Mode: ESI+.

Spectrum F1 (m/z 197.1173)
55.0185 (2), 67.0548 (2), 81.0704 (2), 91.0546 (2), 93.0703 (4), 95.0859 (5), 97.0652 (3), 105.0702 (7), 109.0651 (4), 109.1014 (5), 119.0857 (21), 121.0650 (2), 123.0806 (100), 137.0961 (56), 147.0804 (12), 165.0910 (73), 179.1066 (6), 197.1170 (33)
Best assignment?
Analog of Methyl jasmonate (CCC=CCC1C(=O)CCC1CC(=O)OC); mass difference -28.0313, -C2H4. 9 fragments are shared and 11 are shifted. That gives C11H16O3 ([M+H]+). The scaffold is a hypothesis. RT 384 s.
Peak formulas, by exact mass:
  m/z 197.1170 precursor
  m/z 179.1066 C11H15O2+ (loss of H2O)
  m/z 165.0910 C10H13O2+ (loss of CH4O)
  m/z 147.0804 C10H11O+ (loss of CH6O2)
  m/z 137.0961 C9H13O+ (loss of C2H4O2)
  m/z 123.0806 C8H11O+ (loss of C3H6O2)
  m/z 121.0650 C8H9O+ (loss of C3H8O2)
  m/z 119.0857 C9H11+ (loss of C2H6O3)
  m/z 109.1014 C8H13+ (loss of C3H4O3)
  m/z 109.0651 C7H9O+ (loss of C4H8O2)
  m/z 105.0702 C8H9+ (loss of C3H8O3)
  m/z 97.0652 C6H9O+
  m/z 95.0859 C7H11+
  m/z 93.0703 C7H9+
  m/z 91.0546 C7H7+
  m/z 81.0704 C6H9+
  m/z 67.0548 C5H7+
  m/z 55.0185 C3H3O+

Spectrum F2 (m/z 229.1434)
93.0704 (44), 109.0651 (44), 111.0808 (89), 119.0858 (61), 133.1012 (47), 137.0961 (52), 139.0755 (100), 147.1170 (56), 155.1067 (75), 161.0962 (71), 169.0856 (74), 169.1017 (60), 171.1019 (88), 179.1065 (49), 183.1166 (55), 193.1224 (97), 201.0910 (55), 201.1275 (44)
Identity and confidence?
C12H21O4+; most likely C12H20O4 as [M+H]+. No structure assigned. RT 384 s.
Peak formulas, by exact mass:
  m/z 193.1224 C12H17O2+ (loss of 2 H2O)
  m/z 179.1065 C11H15O2+ (loss of CH6O2)
  m/z 171.1019 C9H15O3+ (loss of C3H6O)
  m/z 169.0856 C9H13O3+ (loss of C3H8O)
  m/z 161.0962 C11H13O+ (loss of CH8O3)
  m/z 155.1067 C9H15O2+ (loss of C3H6O2)
  m/z 147.1170 C11H15+ (loss of CH6O4)
  m/z 139.0755 C8H11O2+ (loss of C4H10O2)
  m/z 137.0961 C9H13O+ (loss of C3H8O3)
  m/z 133.1012 C10H13+ (loss of C2H8O4)
  m/z 119.0858 C9H11+
  m/z 111.0808 C7H11O+
  m/z 109.0651 C7H9O+
  m/z 93.0704 C7H9+

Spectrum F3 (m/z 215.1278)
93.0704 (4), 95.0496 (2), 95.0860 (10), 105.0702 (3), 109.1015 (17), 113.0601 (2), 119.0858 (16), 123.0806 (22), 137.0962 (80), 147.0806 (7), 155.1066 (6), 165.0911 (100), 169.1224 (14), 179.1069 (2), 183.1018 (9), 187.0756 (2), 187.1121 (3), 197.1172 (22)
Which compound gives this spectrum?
Ion formula C11H19O4+; adduct and structure open. RT 385 s.
Peak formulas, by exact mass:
  m/z 197.1172 C11H17O3+ (loss of H2O)
  m/z 183.1018 C10H15O3+ (loss of CH4O)
  m/z 169.1224 C10H17O2+ (loss of CH2O2)
  m/z 165.0911 C10H13O2+ (loss of CH6O2)
  m/z 155.1066 C9H15O2+ (loss of C2H4O2)
  m/z 147.0806 C10H11O+ (loss of CH8O3)
  m/z 137.0962 C9H13O+ (loss of C2H6O3)
  m/z 123.0806 C8H11O+ (loss of C3H8O3)
  m/z 119.0858 C9H11+ (loss of C2H8O4)
  m/z 109.1015 C8H13+
  m/z 95.0860 C7H11+
  m/z 93.0704 C7H9+

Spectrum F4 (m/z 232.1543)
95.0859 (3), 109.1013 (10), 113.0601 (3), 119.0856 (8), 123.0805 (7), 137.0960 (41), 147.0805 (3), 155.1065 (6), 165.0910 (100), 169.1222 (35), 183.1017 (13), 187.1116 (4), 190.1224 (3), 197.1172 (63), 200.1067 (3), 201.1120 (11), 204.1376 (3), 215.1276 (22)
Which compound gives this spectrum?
C11H22NO4+; most likely C11H18O4 as [M+NH4]+. No structure assigned. RT 386 s.
Peak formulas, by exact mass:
  m/z 215.1276 C11H19O4+ (loss of NH3)
  m/z 201.1120 C10H17O4+ (loss of CH5N)
  m/z 197.1172 C11H17O3+ (loss of H2O + NH3)
  m/z 183.1017 C10H15O3+ (loss of CH7NO)
  m/z 169.1222 C10H17O2+ (loss of CH5NO2)
  m/z 165.0910 C10H13O2+ (loss of CH9NO2)
  m/z 155.1065 C9H15O2+ (loss of C2H7NO2)
  m/z 137.0960 C9H13O+ (loss of C2H9NO3)
  m/z 123.0805 C8H11O+
  m/z 119.0856 C9H11+
  m/z 109.1013 C8H13+

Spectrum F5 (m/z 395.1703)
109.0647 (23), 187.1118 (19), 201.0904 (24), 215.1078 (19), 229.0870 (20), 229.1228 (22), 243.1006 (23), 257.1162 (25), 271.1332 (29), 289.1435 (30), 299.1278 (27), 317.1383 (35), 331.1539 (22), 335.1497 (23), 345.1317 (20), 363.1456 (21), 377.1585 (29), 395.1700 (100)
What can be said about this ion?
C20H27O8+; most likely C20H26O8 as [M+H]+. No structure assigned. RT 387 s.
Peak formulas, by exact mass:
  m/z 395.1700 precursor
  m/z 363.1456 C19H23O7+ (loss of CH4O)
  m/z 335.1497 C18H23O6+ (loss of C2H4O2)
  m/z 317.1383 C18H21O5+ (loss of C2H6O3)
  m/z 299.1278 C18H19O4+ (loss of C2H8O4)
  m/z 289.1435 C17H21O4+
  m/z 271.1332 C17H19O3+
  m/z 229.1228 C15H17O2+
  m/z 229.0870 C14H13O3+
  m/z 215.1078 C14H15O2+
  m/z 187.1118 C13H15O+
  m/z 109.0647 C7H9O+

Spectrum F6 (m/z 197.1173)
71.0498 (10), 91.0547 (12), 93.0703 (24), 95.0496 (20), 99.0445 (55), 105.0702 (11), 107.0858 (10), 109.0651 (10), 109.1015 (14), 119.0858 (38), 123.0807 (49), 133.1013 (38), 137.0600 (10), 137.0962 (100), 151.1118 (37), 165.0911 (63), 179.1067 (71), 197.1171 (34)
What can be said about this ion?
Level 3: related to the [M+H]+ ion of Methyl jasmonate, CCC=CCC1C(=O)CCC1CC(=O)OC, with -C2H4 (-28.0313 Da). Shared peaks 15, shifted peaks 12. Likely C11H16O3, observed as [M+H]+. The formula is firmer than the structure. RT 390 s.
Peak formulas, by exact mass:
  m/z 197.1171 precursor
  m/z 179.1067 C11H15O2+ (loss of H2O)
  m/z 165.0911 C10H13O2+ (loss of CH4O)
  m/z 151.1118 C10H15O+ (loss of CH2O2)
  m/z 137.0962 C9H13O+ (loss of C2H4O2)
  m/z 137.0600 C8H9O2+ (loss of C3H8O)
  m/z 133.1013 C10H13+ (loss of CH2O2 + H2O)
  m/z 123.0807 C8H11O+ (loss of C3H6O2)
  m/z 119.0858 C9H11+ (loss of C2H6O3)
  m/z 109.1015 C8H13+ (loss of C3H4O3)
  m/z 109.0651 C7H9O+ (loss of C4H8O2)
  m/z 107.0858 C8H11+ (loss of C3H6O3)
  m/z 105.0702 C8H9+ (loss of C3H8O3)
  m/z 95.0496 C6H7O+
  m/z 93.0703 C7H9+
  m/z 91.0547 C7H7+

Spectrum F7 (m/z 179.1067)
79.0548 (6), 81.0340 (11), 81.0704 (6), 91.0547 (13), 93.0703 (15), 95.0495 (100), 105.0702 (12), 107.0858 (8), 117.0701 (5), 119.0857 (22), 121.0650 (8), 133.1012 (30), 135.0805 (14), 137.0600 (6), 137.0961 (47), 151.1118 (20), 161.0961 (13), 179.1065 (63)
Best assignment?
Ion formula C11H15O2+; adduct and structure open. RT 390 s.
Peak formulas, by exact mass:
  m/z 179.1065 precursor
  m/z 161.0961 C11H13O+ (loss of H2O)
  m/z 151.1118 C10H15O+ (loss of CO)
  m/z 137.0961 C9H13O+ (loss of C2H2O)
  m/z 137.0600 C8H9O2+ (loss of C3H6)
  m/z 135.0805 C9H11O+ (loss of C2H4O)
  m/z 133.1012 C10H13+ (loss of CH2O2)
  m/z 121.0650 C8H9O+ (loss of C3H6O)
  m/z 119.0857 C9H11+ (loss of C2H4O2)
  m/z 117.0701 C9H9+ (loss of C2H6O2)
  m/z 107.0858 C8H11+ (loss of C3H4O2)
  m/z 105.0702 C8H9+ (loss of C3H6O2)
  m/z 95.0495 C6H7O+ (loss of C5H8O)
  m/z 93.0703 C7H9+ (loss of C4H6O2)
  m/z 91.0547 C7H7+ (loss of C4H8O2)
  m/z 81.0704 C6H9+ (loss of C5H6O2)
  m/z 81.0340 C5H5O+ (loss of C6H10O)
  m/z 79.0548 C6H7+

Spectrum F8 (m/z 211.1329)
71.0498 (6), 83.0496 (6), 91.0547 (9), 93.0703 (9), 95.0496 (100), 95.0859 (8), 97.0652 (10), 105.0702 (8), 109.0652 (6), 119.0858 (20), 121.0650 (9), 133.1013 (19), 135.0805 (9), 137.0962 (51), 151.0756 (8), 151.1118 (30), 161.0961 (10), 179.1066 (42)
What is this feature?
C12H19O3+; most likely C12H18O3 as [M+H]+. No structure assigned. RT 390 s.
Peak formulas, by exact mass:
  m/z 179.1066 C11H15O2+ (loss of CH4O)
  m/z 161.0961 C11H13O+ (loss of CH6O2)
  m/z 151.1118 C10H15O+ (loss of C2H4O2)
  m/z 151.0756 C9H11O2+ (loss of C3H8O)
  m/z 137.0962 C9H13O+ (loss of C3H6O2)
  m/z 135.0805 C9H11O+ (loss of C3H8O2)
  m/z 133.1013 C10H13+ (loss of C2H6O3)
  m/z 121.0650 C8H9O+ (loss of C4H10O2)
  m/z 119.0858 C9H11+ (loss of C3H8O3)
  m/z 109.0652 C7H9O+
  m/z 105.0702 C8H9+
  m/z 97.0652 C6H9O+
  m/z 95.0859 C7H11+
  m/z 95.0496 C6H7O+
  m/z 93.0703 C7H9+
  m/z 91.0547 C7H7+
  m/z 83.0496 C5H7O+
  m/z 71.0498 C4H7O+

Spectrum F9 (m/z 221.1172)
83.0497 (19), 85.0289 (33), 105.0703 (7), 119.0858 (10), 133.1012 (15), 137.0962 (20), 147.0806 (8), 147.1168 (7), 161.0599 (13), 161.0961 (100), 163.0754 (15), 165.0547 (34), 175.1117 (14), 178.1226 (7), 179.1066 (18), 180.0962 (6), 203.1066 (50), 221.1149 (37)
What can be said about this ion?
Ion formula C13H17O3+; adduct and structure open. RT 392 s.
Peak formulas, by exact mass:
  m/z 203.1066 C13H15O2+ (loss of H2O)
  m/z 179.1066 C11H15O2+ (loss of C2H2O)
  m/z 175.1117 C12H15O+ (loss of CH2O2)
  m/z 165.0547 C9H9O3+ (loss of C4H8)
  m/z 163.0754 C10H11O2+ (loss of C3H6O)
  m/z 161.0961 C11H13O+ (loss of C2H4O2)
  m/z 161.0599 C10H9O2+ (loss of C3H8O)
  m/z 147.1168 C11H15+ (loss of C2H2O3)
  m/z 147.0806 C10H11O+ (loss of C3H6O2)
  m/z 137.0962 C9H13O+ (loss of C4H4O2)
  m/z 133.1012 C10H13+ (loss of C3H4O3)
  m/z 119.0858 C9H11+
  m/z 105.0703 C8H9+
  m/z 85.0289 C4H5O2+
  m/z 83.0497 C5H7O+

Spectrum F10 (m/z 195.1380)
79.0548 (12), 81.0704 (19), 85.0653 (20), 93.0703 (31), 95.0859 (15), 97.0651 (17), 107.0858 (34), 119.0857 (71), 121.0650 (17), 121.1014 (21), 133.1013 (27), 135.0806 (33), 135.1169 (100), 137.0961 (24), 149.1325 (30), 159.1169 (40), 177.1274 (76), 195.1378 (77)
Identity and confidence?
Ion formula C12H19O2+; adduct and structure open. RT 393 s.
Peak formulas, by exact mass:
  m/z 195.1378 precursor
  m/z 177.1274 C12H17O+ (loss of H2O)
  m/z 159.1169 C12H15+ (loss of 2 H2O)
  m/z 149.1325 C11H17+ (loss of CH2O2)
  m/z 137.0961 C9H13O+ (loss of C3H6O)
  m/z 135.1169 C10H15+ (loss of C2H4O2)
  m/z 135.0806 C9H11O+ (loss of C3H8O)
  m/z 133.1013 C10H13+ (loss of C2H6O2)
  m/z 121.1014 C9H13+ (loss of C3H6O2)
  m/z 121.0650 C8H9O+ (loss of C4H10O)
  m/z 119.0857 C9H11+ (loss of C3H8O2)
  m/z 107.0858 C8H11+ (loss of C4H8O2)
  m/z 97.0651 C6H9O+ (loss of C6H10O)
  m/z 95.0859 C7H11+
  m/z 93.0703 C7H9+
  m/z 85.0653 C5H9O+
  m/z 81.0704 C6H9+
  m/z 79.0548 C6H7+

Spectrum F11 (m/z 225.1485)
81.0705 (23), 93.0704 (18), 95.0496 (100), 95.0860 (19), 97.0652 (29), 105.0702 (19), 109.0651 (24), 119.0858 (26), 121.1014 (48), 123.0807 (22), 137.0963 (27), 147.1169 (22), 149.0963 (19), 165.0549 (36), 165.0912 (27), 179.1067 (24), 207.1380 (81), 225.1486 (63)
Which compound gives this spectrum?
C13H21O3+; most likely C13H20O3 as [M+H]+. No structure assigned. RT 393 s.
Peak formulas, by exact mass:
  m/z 225.1486 precursor
  m/z 207.1380 C13H19O2+ (loss of H2O)
  m/z 179.1067 C11H15O2+ (loss of C2H6O)
  m/z 165.0912 C10H13O2+ (loss of C3H8O)
  m/z 149.0963 C10H13O+ (loss of C3H8O2)
  m/z 147.1169 C11H15+ (loss of C2H6O3)
  m/z 137.0963 C9H13O+ (loss of C4H8O2)
  m/z 123.0807 C8H11O+
  m/z 121.1014 C9H13+
  m/z 119.0858 C9H11+
  m/z 109.0651 C7H9O+
  m/z 105.0702 C8H9+
  m/z 97.0652 C6H9O+
  m/z 95.0860 C7H11+
  m/z 95.0496 C6H7O+
  m/z 93.0704 C7H9+
  m/z 81.0705 C6H9+

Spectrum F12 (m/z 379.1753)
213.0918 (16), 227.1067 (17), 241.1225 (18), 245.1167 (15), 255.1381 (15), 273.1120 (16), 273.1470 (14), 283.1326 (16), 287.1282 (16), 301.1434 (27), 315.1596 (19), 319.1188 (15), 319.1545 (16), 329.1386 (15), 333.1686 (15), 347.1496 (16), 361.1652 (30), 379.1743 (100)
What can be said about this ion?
C20H27O7+; most likely C20H26O7 as [M+H]+. No structure assigned. RT 394 s.
Peak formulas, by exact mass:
  m/z 379.1743 precursor
  m/z 361.1652 C20H25O6+ (loss of H2O)
  m/z 347.1496 C19H23O6+ (loss of CH4O)
  m/z 329.1386 C19H21O5+ (loss of CH6O2)
  m/z 319.1545 C18H23O5+ (loss of C2H4O2)
  m/z 319.1188 C17H19O6+ (loss of C3H8O)
  m/z 315.1596 C19H23O4+ (loss of CH2O2 + H2O)
  m/z 301.1434 C18H21O4+ (loss of C2H6O3)
  m/z 287.1282 C17H19O4+ (loss of C3H8O3)
  m/z 273.1120 C16H17O4+
  m/z 255.1381 C17H19O2+
  m/z 241.1225 C16H17O2+
  m/z 227.1067 C15H15O2+
  m/z 213.0918 C14H13O2+

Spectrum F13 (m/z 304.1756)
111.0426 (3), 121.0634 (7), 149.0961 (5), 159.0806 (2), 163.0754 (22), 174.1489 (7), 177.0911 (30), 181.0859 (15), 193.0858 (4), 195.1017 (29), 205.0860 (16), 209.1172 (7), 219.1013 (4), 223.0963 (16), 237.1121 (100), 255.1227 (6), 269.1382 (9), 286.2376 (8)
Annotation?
C14H26NO6+; most likely C14H22O6 as [M+NH4]+. No structure assigned. RT 396 s.
Peak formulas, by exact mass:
  m/z 269.1382 C14H21O5+ (loss of H2O + NH3)
  m/z 255.1227 C13H19O5+ (loss of CH7NO)
  m/z 237.1121 C13H17O4+ (loss of CH9NO2)
  m/z 223.0963 C12H15O4+ (loss of C2H11NO2)
  m/z 209.1172 C12H17O3+ (loss of C2H9NO3)
  m/z 205.0860 C12H13O3+ (loss of C2H13NO3)
  m/z 195.1017 C11H15O3+
  m/z 193.0858 C11H13O3+
  m/z 177.0911 C11H13O2+
  m/z 174.1489 C9H20NO2+
  m/z 163.0754 C10H11O2+
  m/z 149.0961 C10H13O+

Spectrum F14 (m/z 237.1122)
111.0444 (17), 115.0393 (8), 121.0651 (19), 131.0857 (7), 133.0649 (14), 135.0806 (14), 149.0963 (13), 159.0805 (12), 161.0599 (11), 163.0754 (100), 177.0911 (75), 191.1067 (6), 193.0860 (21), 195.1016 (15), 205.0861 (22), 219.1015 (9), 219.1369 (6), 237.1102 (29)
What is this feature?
Ion formula C13H17O4+; adduct and structure open. RT 397 s.
Peak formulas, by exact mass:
  m/z 237.1102 precursor
  m/z 219.1015 C13H15O3+ (loss of H2O)
  m/z 205.0861 C12H13O3+ (loss of CH4O)
  m/z 195.1016 C11H15O3+ (loss of C2H2O)
  m/z 193.0860 C11H13O3+ (loss of C2H4O)
  m/z 191.1067 C12H15O2+ (loss of CH2O2)
  m/z 177.0911 C11H13O2+ (loss of C2H4O2)
  m/z 163.0754 C10H11O2+ (loss of C3H6O2)
  m/z 161.0599 C10H9O2+ (loss of C3H8O2)
  m/z 159.0805 C11H11O+ (loss of C2H6O3)
  m/z 149.0963 C10H13O+ (loss of C3H4O3)
  m/z 135.0806 C9H11O+
  m/z 133.0649 C9H9O+
  m/z 131.0857 C10H11+
  m/z 121.0651 C8H9O+
  m/z 115.0393 C5H7O3+
  m/z 111.0444 C6H7O2+

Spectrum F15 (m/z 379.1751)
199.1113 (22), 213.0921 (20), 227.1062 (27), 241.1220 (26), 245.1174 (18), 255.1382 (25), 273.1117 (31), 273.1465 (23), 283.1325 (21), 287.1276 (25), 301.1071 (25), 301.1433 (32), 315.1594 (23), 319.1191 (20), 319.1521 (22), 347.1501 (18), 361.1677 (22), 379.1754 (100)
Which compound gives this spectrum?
C20H27O7+; most likely C20H26O7 as [M+H]+. No structure assigned. RT 400 s.
Peak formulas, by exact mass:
  m/z 379.1754 precursor
  m/z 347.1501 C19H23O6+ (loss of CH4O)
  m/z 319.1191 C17H19O6+ (loss of C3H8O)
  m/z 315.1594 C19H23O4+ (loss of CH2O2 + H2O)
  m/z 301.1433 C18H21O4+ (loss of C2H6O3)
  m/z 301.1071 C17H17O5+ (loss of C3H10O2)
  m/z 287.1276 C17H19O4+ (loss of C3H8O3)
  m/z 255.1382 C17H19O2+
  m/z 245.1174 C15H17O3+
  m/z 241.1220 C16H17O2+
  m/z 213.0921 C14H13O2+

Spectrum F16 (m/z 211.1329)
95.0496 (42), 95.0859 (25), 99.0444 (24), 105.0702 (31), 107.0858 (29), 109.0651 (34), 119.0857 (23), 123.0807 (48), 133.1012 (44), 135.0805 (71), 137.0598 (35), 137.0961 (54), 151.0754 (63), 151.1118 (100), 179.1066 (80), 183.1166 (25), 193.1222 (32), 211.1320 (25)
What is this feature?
Ion formula C12H19O3+; adduct and structure open. RT 403 s.
Peak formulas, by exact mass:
  m/z 211.1320 precursor
  m/z 193.1222 C12H17O2+ (loss of H2O)
  m/z 179.1066 C11H15O2+ (loss of CH4O)
  m/z 151.1118 C10H15O+ (loss of C2H4O2)
  m/z 151.0754 C9H11O2+ (loss of C3H8O)
  m/z 137.0961 C9H13O+ (loss of C3H6O2)
  m/z 137.0598 C8H9O2+ (loss of C4H10O)
  m/z 135.0805 C9H11O+ (loss of C3H8O2)
  m/z 133.1012 C10H13+ (loss of C2H6O3)
  m/z 123.0807 C8H11O+ (loss of C4H8O2)
  m/z 119.0857 C9H11+ (loss of C3H8O3)
  m/z 109.0651 C7H9O+
  m/z 107.0858 C8H11+
  m/z 105.0702 C8H9+
  m/z 99.0444 C5H7O2+
  m/z 95.0859 C7H11+
  m/z 95.0496 C6H7O+

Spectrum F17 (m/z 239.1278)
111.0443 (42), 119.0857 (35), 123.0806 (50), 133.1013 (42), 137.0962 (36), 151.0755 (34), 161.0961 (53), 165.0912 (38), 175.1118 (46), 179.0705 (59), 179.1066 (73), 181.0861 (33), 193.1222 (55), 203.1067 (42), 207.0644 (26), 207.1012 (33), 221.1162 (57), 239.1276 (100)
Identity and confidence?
Ion formula C13H19O4+; adduct and structure open. RT 403 s.
Peak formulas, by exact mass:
  m/z 239.1276 precursor
  m/z 207.1012 C12H15O3+ (loss of CH4O)
  m/z 203.1067 C13H15O2+ (loss of 2 H2O)
  m/z 193.1222 C12H17O2+ (loss of CH2O2)
  m/z 181.0861 C10H13O3+ (loss of C3H6O)
  m/z 179.1066 C11H15O2+ (loss of C2H4O2)
  m/z 179.0705 C10H11O3+ (loss of C3H8O)
  m/z 175.1118 C12H15O+ (loss of CH2O2 + H2O)
  m/z 165.0912 C10H13O2+ (loss of C3H6O2)
  m/z 161.0961 C11H13O+ (loss of C2H6O3)
  m/z 151.0755 C9H11O2+ (loss of C4H8O2)
  m/z 137.0962 C9H13O+
  m/z 133.1013 C10H13+
  m/z 123.0806 C8H11O+
  m/z 119.0857 C9H11+
  m/z 111.0443 C6H7O2+

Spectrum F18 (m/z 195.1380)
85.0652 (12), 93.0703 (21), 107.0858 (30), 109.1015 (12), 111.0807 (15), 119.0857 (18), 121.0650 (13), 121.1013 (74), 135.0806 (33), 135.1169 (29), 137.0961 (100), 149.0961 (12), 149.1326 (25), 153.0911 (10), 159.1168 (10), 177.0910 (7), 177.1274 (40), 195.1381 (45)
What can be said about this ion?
Ion formula C12H19O2+; adduct and structure open. RT 405 s.
Peak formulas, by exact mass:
  m/z 195.1381 precursor
  m/z 177.1274 C12H17O+ (loss of H2O)
  m/z 159.1168 C12H15+ (loss of 2 H2O)
  m/z 153.0911 C9H13O2+ (loss of C3H6)
  m/z 149.1326 C11H17+ (loss of CH2O2)
  m/z 149.0961 C10H13O+ (loss of C2H6O)
  m/z 137.0961 C9H13O+ (loss of C3H6O)
  m/z 135.1169 C10H15+ (loss of C2H4O2)
  m/z 135.0806 C9H11O+ (loss of C3H8O)
  m/z 121.1013 C9H13+ (loss of C3H6O2)
  m/z 121.0650 C8H9O+ (loss of C4H10O)
  m/z 119.0857 C9H11+ (loss of C3H8O2)
  m/z 111.0807 C7H11O+ (loss of C5H8O)
  m/z 109.1015 C8H13+ (loss of C4H6O2)
  m/z 107.0858 C8H11+ (loss of C4H8O2)
  m/z 93.0703 C7H9+
  m/z 85.0652 C5H9O+

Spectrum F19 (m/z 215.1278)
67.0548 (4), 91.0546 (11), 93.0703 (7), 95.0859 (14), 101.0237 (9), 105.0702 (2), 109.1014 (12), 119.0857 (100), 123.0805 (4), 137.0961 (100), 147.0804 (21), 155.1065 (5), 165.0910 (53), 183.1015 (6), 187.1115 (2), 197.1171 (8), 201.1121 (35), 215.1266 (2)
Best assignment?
Ion formula C11H19O4+; adduct and structure open. RT 406 s.
Peak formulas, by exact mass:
  m/z 215.1266 precursor
  m/z 201.1121 C10H17O4+ (loss of CH2)
  m/z 197.1171 C11H17O3+ (loss of H2O)
  m/z 183.1015 C10H15O3+ (loss of CH4O)
  m/z 165.0910 C10H13O2+ (loss of CH6O2)
  m/z 155.1065 C9H15O2+ (loss of C2H4O2)
  m/z 147.0804 C10H11O+ (loss of CH8O3)
  m/z 137.0961 C9H13O+ (loss of C2H6O3)
  m/z 119.0857 C9H11+ (loss of C2H8O4)
  m/z 109.1014 C8H13+
  m/z 101.0237 C4H5O3+
  m/z 95.0859 C7H11+
  m/z 93.0703 C7H9+
  m/z 91.0546 C7H7+

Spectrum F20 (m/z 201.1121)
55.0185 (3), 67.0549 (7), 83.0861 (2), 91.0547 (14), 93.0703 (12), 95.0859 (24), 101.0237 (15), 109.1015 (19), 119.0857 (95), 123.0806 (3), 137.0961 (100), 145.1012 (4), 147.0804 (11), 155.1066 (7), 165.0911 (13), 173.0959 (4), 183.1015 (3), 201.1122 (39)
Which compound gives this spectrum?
Ion formula C10H17O4+; adduct and structure open. RT 407 s.
Peak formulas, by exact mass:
  m/z 201.1122 precursor
  m/z 165.0911 C10H13O2+ (loss of 2 H2O)
  m/z 155.1066 C9H15O2+ (loss of CH2O2)
  m/z 147.0804 C10H11O+ (loss of 3 H2O)
  m/z 137.0961 C9H13O+ (loss of CH2O2 + H2O)
  m/z 119.0857 C9H11+ (loss of CH6O4)
  m/z 109.1015 C8H13+ (loss of C2H4O4)
  m/z 101.0237 C4H5O3+
  m/z 95.0859 C7H11+
  m/z 93.0703 C7H9+
  m/z 91.0547 C7H7+
  m/z 67.0549 C5H7+

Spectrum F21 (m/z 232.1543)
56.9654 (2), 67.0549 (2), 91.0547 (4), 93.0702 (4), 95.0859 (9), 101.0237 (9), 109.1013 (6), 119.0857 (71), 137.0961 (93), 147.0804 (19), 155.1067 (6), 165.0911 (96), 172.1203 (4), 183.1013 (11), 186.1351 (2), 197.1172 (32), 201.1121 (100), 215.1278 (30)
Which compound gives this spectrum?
C11H22NO4+; most likely C11H18O4 as [M+NH4]+. No structure assigned. RT 407 s.
Peak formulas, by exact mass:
  m/z 215.1278 C11H19O4+ (loss of NH3)
  m/z 201.1121 C10H17O4+ (loss of CH5N)
  m/z 197.1172 C11H17O3+ (loss of H2O + NH3)
  m/z 183.1013 C10H15O3+ (loss of CH7NO)
  m/z 165.0911 C10H13O2+ (loss of CH9NO2)
  m/z 155.1067 C9H15O2+ (loss of C2H7NO2)
  m/z 147.0804 C10H11O+ (loss of CH11NO3)
  m/z 137.0961 C9H13O+ (loss of C2H9NO3)
  m/z 119.0857 C9H11+
  m/z 109.1013 C8H13+
  m/z 101.0237 C4H5O3+
  m/z 95.0859 C7H11+

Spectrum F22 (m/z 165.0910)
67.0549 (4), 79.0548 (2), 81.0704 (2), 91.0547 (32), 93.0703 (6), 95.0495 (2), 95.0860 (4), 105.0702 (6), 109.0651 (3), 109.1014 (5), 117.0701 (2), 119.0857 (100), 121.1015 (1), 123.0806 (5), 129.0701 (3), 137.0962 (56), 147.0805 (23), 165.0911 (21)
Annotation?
Ion formula C10H13O2+; adduct and structure open. RT 408 s.
Peak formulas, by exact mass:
  m/z 165.0911 precursor
  m/z 147.0805 C10H11O+ (loss of H2O)
  m/z 137.0962 C9H13O+ (loss of CO)
  m/z 123.0806 C8H11O+ (loss of C2H2O)
  m/z 119.0857 C9H11+ (loss of CH2O2)
  m/z 109.1014 C8H13+ (loss of C2O2)
  m/z 105.0702 C8H9+ (loss of C2H4O2)
  m/z 95.0860 C7H11+ (loss of C3H2O2)
  m/z 93.0703 C7H9+ (loss of C3H4O2)
  m/z 91.0547 C7H7+ (loss of C3H6O2)
  m/z 67.0549 C5H7+ (loss of C5H6O2)

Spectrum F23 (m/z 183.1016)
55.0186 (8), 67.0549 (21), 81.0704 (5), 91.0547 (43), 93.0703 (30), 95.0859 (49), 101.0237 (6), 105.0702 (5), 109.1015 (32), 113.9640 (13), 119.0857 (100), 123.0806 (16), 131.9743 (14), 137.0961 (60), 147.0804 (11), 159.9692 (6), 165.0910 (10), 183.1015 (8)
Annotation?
C10H15O3+; most likely C10H14O3 as [M+H]+. No structure assigned. RT 408 s.
Peak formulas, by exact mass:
  m/z 183.1015 precursor
  m/z 165.0910 C10H13O2+ (loss of H2O)
  m/z 147.0804 C10H11O+ (loss of 2 H2O)
  m/z 137.0961 C9H13O+ (loss of CH2O2)
  m/z 123.0806 C8H11O+ (loss of C2H4O2)
  m/z 119.0857 C9H11+ (loss of CH2O2 + H2O)
  m/z 109.1015 C8H13+ (loss of C2H2O3)
  m/z 105.0702 C8H9+ (loss of C2H6O3)
  m/z 101.0237 C4H5O3+ (loss of C6H10)
  m/z 95.0859 C7H11+ (loss of C3H4O3)
  m/z 93.0703 C7H9+ (loss of C3H6O3)
  m/z 91.0547 C7H7+ (loss of C3H8O3)
  m/z 81.0704 C6H9+
  m/z 67.0549 C5H7+
  m/z 55.0186 C3H3O+

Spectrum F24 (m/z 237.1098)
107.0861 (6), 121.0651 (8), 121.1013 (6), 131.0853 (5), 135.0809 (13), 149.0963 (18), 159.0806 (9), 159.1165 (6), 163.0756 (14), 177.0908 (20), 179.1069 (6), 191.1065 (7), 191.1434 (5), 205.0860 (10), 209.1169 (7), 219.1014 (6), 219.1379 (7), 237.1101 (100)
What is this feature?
C11H18NaO4+; most likely C11H18O4 as [M+Na]+. No structure assigned. This ion alone may not settle the call. RT 409 s.
Peak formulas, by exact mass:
  m/z 237.1101 precursor
  m/z 179.1069 C11H15O2+ (loss of H3NaO2)
  m/z 177.0908 C11H13O2+ (loss of H5NaO2)
  m/z 163.0756 C10H11O2+ (loss of CH7NaO2)
  m/z 159.0806 C11H11O+ (loss of H7NaO3)
  m/z 149.0963 C10H13O+ (loss of CH5NaO3)
  m/z 135.0809 C9H11O+
  m/z 131.0853 C10H11+
  m/z 121.1013 C9H13+
  m/z 121.0651 C8H9O+
  m/z 107.0861 C8H11+

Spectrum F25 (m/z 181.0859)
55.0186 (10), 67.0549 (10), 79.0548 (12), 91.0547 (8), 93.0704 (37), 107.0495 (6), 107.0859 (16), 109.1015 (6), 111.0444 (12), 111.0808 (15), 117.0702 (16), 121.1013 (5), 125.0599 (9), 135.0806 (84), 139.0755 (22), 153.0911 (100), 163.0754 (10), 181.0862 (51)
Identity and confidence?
Ion formula C10H13O3+; adduct and structure open. RT 410 s.
Peak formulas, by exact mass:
  m/z 181.0862 precursor
  m/z 163.0754 C10H11O2+ (loss of H2O)
  m/z 153.0911 C9H13O2+ (loss of CO)
  m/z 139.0755 C8H11O2+ (loss of C2H2O)
  m/z 135.0806 C9H11O+ (loss of CH2O2)
  m/z 125.0599 C7H9O2+ (loss of C3H4O)
  m/z 117.0702 C9H9+ (loss of CH2O2 + H2O)
  m/z 111.0808 C7H11O+ (loss of C3H2O2)
  m/z 111.0444 C6H7O2+ (loss of C4H6O)
  m/z 109.1015 C8H13+ (loss of C2O3)
  m/z 107.0859 C8H11+ (loss of C2H2O3)
  m/z 107.0495 C7H7O+ (loss of C3H6O2)
  m/z 93.0704 C7H9+ (loss of C3H4O3)
  m/z 91.0547 C7H7+ (loss of C3H6O3)
  m/z 79.0548 C6H7+
  m/z 67.0549 C5H7+
  m/z 55.0186 C3H3O+

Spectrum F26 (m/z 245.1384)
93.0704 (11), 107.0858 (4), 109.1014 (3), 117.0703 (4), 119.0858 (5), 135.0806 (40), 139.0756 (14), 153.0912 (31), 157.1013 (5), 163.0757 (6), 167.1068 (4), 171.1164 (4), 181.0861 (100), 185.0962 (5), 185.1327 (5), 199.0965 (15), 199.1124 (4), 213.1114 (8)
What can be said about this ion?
C12H21O5+; most likely C12H20O5 as [M+H]+. No structure assigned. RT 410 s.
Peak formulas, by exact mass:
  m/z 199.0965 C10H15O4+ (loss of C2H6O)
  m/z 181.0861 C10H13O3+ (loss of C2H8O2)
  m/z 167.1068 C10H15O2+ (loss of C2H6O3)
  m/z 163.0757 C10H11O2+ (loss of C2H10O3)
  m/z 153.0912 C9H13O2+ (loss of C3H8O3)
  m/z 139.0756 C8H11O2+
  m/z 135.0806 C9H11O+
  m/z 119.0858 C9H11+
  m/z 93.0704 C7H9+

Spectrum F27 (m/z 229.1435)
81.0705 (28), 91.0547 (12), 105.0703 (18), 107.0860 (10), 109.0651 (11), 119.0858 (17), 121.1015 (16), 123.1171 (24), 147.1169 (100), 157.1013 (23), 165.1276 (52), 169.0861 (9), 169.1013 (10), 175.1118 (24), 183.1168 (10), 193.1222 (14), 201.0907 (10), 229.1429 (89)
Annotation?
C12H20O4, [M+H]+: FA 12:2;O2 or an isomer (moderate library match). RT 410 s.
Peak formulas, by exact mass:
  m/z 229.1429 precursor
  m/z 193.1222 C12H17O2+ (loss of 2 H2O)
  m/z 175.1118 C12H15O+ (loss of 3 H2O)
  m/z 165.1276 C11H17O+ (loss of CH2O2 + H2O)
  m/z 157.1013 C12H13+ (loss of H8O4)
  m/z 147.1169 C11H15+ (loss of CH6O4)
  m/z 123.1171 C9H15+
  m/z 121.1015 C9H13+
  m/z 119.0858 C9H11+
  m/z 109.0651 C7H9O+
  m/z 107.0860 C8H11+
  m/z 105.0703 C8H9+
  m/z 91.0547 C7H7+
  m/z 81.0705 C6H9+

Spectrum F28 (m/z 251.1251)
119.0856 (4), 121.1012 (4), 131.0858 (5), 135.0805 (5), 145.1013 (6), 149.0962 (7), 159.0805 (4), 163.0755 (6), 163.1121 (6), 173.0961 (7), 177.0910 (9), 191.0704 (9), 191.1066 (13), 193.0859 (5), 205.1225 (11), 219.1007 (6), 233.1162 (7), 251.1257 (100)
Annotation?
Ion formula C12H20NaO4+; adduct and structure open. This ion alone may not settle the call. RT 411 s.
Peak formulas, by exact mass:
  m/z 251.1257 precursor
  m/z 233.1162 C12H18NaO3+ (loss of H2O)
  m/z 219.1007 C11H16NaO3+ (loss of CH4O)
  m/z 191.1066 C12H15O2+ (loss of H5NaO2)
  m/z 177.0910 C11H13O2+ (loss of CH7NaO2)
  m/z 173.0961 C12H13O+ (loss of H7NaO3)
  m/z 163.1121 C11H15O+ (loss of CH5NaO3)
  m/z 163.0755 C10H11O2+ (loss of C2H9NaO2)
  m/z 159.0805 C11H11O+ (loss of CH9NaO3)
  m/z 149.0962 C10H13O+
  m/z 145.1013 C11H13+
  m/z 135.0805 C9H11O+
  m/z 131.0858 C10H11+
  m/z 121.1012 C9H13+
  m/z 119.0856 C9H11+

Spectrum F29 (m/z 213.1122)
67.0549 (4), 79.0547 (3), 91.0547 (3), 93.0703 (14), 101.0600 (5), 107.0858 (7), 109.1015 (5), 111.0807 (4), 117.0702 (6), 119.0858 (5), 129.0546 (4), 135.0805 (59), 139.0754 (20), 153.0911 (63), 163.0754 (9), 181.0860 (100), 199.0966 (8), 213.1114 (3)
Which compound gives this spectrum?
Ion formula C11H17O4+; adduct and structure open. RT 411 s.
Peak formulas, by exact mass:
  m/z 213.1114 precursor
  m/z 199.0966 C10H15O4+ (loss of CH2)
  m/z 181.0860 C10H13O3+ (loss of CH4O)
  m/z 163.0754 C10H11O2+ (loss of CH6O2)
  m/z 153.0911 C9H13O2+ (loss of C2H4O2)
  m/z 139.0754 C8H11O2+ (loss of C3H6O2)
  m/z 135.0805 C9H11O+ (loss of C2H6O3)
  m/z 119.0858 C9H11+ (loss of C2H6O4)
  m/z 117.0702 C9H9+ (loss of C2H8O4)
  m/z 111.0807 C7H11O+
  m/z 109.1015 C8H13+
  m/z 107.0858 C8H11+
  m/z 101.0600 C5H9O2+
  m/z 93.0703 C7H9+
  m/z 67.0549 C5H7+

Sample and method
Source given for the study: dissolved organic matter
MS platform: Q Exactive Plus
Preparation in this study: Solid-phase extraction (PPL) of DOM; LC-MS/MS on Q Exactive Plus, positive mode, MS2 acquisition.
Material: dissolved organic matter, PPL extract
Project: NIOZ data for DOM interlaboratory study
Accession: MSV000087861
